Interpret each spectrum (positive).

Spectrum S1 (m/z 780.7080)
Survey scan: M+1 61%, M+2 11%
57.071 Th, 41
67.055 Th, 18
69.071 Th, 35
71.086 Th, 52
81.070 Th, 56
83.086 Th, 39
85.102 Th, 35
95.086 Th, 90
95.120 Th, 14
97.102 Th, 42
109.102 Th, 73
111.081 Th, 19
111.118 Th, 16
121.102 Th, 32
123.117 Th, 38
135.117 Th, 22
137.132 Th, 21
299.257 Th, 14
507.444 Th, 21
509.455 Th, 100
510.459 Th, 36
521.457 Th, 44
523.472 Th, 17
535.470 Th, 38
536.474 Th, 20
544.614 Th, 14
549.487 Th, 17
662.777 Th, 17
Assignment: Main product ions: 109.102 C8H13+, 95.086 C7H11+, 81.070 C6H9+. triacylglycerol; TG 45:1; C48H90O6; [M+NH4]+. Sum composition; the individual chains are not resolved. Retention time: 2719 s. Collision energy 30.

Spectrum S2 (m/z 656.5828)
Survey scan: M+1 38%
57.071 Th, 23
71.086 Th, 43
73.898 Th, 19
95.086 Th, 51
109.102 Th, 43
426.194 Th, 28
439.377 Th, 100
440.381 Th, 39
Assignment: [M+NH4]+ of TG 36:0, C39H74O6 (rule-based lipid annotation). Retention time: 2443 s. Collision energy 30.

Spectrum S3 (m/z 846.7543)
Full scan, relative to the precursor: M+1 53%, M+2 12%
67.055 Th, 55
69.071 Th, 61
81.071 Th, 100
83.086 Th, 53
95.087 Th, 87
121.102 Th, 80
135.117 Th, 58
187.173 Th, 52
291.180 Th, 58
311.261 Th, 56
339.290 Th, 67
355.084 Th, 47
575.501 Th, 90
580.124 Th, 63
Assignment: The ion is C53H100NO6+. (p = 1.00). Retention time: 2784 s. Collision energy 30.

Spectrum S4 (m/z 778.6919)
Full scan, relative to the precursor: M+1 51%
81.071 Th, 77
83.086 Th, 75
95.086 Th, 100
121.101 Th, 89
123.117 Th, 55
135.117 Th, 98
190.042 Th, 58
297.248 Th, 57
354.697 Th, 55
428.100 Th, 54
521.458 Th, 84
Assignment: Tentative composition C48H92NO6+. Retention time: 2675 s. Collision energy 30.

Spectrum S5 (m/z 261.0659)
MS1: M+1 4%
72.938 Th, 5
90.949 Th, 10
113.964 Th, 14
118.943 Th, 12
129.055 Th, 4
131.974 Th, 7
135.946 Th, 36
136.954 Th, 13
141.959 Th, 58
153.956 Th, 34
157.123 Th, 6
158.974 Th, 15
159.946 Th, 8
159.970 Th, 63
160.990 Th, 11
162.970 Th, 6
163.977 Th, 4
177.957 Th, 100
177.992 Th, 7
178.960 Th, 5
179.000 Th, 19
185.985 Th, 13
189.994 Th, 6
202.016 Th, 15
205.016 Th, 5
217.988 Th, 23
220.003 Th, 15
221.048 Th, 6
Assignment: No annotation. Retention time: 2501 s. Collision energy 30.

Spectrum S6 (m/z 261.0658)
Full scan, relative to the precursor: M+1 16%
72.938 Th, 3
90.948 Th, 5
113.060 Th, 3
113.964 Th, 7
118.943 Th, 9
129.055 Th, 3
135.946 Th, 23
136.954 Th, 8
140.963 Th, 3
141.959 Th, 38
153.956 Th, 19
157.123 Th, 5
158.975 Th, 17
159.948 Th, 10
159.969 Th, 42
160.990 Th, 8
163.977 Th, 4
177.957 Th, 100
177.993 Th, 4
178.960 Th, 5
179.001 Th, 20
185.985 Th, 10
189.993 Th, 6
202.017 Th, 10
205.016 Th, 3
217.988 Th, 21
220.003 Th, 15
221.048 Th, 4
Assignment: Unknown. Retention time: 2799 s. Collision energy 30.

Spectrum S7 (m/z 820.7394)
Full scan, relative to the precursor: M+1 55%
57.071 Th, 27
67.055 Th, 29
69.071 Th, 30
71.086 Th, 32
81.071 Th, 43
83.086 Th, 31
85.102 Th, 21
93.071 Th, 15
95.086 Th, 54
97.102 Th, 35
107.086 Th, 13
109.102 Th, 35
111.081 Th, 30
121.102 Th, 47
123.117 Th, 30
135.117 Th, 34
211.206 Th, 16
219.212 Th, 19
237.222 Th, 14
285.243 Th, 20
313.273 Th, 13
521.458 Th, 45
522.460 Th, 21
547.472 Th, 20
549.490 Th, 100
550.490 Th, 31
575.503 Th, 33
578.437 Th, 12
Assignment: Lipid: TG 48:2 (C51H94O6, [M+NH4]+). Retention time: 2768 s. Collision energy 30.

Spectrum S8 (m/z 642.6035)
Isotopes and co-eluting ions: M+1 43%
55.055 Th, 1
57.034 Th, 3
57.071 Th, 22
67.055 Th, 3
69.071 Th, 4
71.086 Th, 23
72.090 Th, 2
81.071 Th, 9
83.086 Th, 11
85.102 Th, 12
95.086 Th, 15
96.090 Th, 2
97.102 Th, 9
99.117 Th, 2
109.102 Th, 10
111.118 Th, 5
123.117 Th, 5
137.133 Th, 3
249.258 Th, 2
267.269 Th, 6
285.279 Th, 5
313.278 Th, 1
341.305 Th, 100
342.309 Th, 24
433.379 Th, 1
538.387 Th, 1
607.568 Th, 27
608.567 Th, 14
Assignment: Assigned ions: 607.568 C39H75O4+, 341.305 C21H41O3+, 71.086 C5H11+. DG 18:0_18:0, C39H76O5, [M+NH4]+; diacylglycerol by its class-specific fragments. Retention time: 2506 s. Collision energy 30.

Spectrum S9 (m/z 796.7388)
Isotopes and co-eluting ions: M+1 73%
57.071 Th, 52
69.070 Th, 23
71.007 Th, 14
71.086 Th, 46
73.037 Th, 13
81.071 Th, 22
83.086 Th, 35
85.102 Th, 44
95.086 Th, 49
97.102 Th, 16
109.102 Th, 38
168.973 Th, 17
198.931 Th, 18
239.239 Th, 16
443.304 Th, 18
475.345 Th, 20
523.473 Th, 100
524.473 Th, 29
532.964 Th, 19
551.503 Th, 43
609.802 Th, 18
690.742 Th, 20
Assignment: Fragments: 523.473 C33H63O4+, 57.071 C4H9+. Lipid: TG 46:0 (C49H94O6, [M+NH4]+). Retention time: 2809 s. Collision energy 30.

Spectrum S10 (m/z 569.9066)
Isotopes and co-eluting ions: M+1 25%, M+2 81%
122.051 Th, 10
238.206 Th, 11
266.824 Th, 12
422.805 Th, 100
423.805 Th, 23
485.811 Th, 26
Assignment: No confident match or formula. Retention time: 2654 s. Collision energy 30.

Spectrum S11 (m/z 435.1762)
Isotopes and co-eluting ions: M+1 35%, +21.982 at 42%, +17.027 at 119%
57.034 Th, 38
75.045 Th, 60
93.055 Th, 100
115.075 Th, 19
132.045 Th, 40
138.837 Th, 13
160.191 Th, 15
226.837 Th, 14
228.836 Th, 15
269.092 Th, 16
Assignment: The ion is C21H27N2O8+. This ion alone may not settle the call. (p = 0.92). Retention time: 2836 s. Collision energy 30.

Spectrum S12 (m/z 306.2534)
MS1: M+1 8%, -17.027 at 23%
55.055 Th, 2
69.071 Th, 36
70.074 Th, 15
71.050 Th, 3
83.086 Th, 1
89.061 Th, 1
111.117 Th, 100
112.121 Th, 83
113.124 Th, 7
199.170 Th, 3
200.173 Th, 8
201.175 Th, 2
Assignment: No annotation. Retention time: 2849 s. Collision energy 30.

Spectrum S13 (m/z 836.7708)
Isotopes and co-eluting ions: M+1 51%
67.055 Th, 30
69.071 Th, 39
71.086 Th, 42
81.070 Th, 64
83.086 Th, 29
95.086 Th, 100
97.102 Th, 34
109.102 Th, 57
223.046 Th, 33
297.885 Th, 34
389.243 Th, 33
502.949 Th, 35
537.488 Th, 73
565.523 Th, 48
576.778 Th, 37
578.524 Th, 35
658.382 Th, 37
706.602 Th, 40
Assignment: Tentative composition C52H102NO6+. Retention time: 2830 s. Collision energy 30.

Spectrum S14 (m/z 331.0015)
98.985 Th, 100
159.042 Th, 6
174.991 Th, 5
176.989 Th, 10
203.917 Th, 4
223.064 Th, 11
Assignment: No confident match or formula. Retention time: 2902 s. Collision energy 30.

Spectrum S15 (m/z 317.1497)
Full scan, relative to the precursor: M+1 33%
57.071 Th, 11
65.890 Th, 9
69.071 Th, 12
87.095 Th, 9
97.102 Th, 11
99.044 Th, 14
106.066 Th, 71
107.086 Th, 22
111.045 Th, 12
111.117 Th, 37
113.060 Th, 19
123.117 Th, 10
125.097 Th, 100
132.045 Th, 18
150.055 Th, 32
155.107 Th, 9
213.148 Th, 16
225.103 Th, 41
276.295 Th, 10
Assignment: C17H21N2O4+ fits the precursor and fragments; [M+H]+ of C17H20N2O4. Structure not assigned. Retention time: 2788 s. Collision energy 30.

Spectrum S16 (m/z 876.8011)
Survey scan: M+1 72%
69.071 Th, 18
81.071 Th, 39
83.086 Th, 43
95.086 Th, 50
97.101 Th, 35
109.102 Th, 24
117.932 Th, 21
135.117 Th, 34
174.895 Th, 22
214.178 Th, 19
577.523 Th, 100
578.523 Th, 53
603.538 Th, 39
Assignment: Level 3: TG 52:2 | C55H102O6 | [M+NH4]+. Retention time: 2865 s. Collision energy 30.

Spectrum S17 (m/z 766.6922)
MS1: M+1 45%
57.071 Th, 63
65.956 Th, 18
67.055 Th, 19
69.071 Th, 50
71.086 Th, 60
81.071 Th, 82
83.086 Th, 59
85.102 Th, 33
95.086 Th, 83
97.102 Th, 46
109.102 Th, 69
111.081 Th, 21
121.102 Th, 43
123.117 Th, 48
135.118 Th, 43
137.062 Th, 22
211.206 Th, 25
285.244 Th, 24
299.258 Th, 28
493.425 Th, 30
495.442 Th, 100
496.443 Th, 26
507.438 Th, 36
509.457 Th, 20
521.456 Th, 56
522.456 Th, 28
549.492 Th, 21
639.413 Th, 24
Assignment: [M+NH4]+ of TG 44:1, C47H88O6 (rule-based lipid annotation). Retention time: 2686 s. Collision energy 30.

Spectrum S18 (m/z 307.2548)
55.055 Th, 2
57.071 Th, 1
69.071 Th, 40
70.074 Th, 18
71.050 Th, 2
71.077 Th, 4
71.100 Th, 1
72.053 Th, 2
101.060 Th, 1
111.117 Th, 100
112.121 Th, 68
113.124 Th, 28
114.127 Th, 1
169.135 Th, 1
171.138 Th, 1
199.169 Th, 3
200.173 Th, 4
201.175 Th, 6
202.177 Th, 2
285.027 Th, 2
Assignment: Unassigned. Retention time: 2993 s. Collision energy 30.

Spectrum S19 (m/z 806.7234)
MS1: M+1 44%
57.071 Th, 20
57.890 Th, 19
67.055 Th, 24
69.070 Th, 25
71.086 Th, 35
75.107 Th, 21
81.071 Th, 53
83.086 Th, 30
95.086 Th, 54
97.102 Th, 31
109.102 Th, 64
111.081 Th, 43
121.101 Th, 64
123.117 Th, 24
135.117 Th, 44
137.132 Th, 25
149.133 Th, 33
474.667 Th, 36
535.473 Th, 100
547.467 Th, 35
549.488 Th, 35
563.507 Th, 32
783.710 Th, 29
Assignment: Tentative composition C50H96NO6+. Retention time: 2737 s. Collision energy 30.

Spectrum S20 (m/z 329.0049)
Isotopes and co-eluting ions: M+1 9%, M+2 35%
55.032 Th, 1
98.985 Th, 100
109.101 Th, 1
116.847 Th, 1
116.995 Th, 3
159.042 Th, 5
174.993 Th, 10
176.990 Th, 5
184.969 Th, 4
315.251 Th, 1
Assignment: Not annotated. Retention time: 2674 s. Collision energy 30.

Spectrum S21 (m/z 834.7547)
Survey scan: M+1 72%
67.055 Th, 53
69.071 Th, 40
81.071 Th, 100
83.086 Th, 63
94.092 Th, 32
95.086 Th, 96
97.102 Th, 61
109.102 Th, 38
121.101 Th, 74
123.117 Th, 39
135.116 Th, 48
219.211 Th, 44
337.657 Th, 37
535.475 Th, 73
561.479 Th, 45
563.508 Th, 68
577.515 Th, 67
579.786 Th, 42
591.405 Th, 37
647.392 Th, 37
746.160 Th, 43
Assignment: Assigned ions: 121.101 C9H13+, 95.086 C7H11+, 81.071 C6H9+. Ion C52H100NO6+, likely [M+NH4]+ of C52H96O6; structure open. Likely class: Glycerolipids. (p = 1.00). Retention time: 2798 s. Collision energy 30.

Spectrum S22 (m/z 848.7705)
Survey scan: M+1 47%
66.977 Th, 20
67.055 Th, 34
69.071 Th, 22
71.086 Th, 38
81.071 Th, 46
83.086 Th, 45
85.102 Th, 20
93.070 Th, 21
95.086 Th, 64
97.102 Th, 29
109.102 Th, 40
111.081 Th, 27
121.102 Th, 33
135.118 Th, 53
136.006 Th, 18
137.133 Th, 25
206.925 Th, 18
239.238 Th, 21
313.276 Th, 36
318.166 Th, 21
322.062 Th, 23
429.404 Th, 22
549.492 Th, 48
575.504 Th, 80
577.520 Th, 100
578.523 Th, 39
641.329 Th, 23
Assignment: Assigned ions: 577.520 C37H69O4+, 575.504 C37H67O4+, 135.118 C10H15+, 95.086 C7H11+. triacylglycerol; TG 50:2; C53H98O6; [M+NH4]+. Retention time: 2827 s. Collision energy 30.

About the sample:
Organism listed for the study: Reticulitermes speratus
Instrument: Q Exactive
Sample: tissue: Queen food; isolate: QF_MT552; organism: Reticulitermes speratus
Accession: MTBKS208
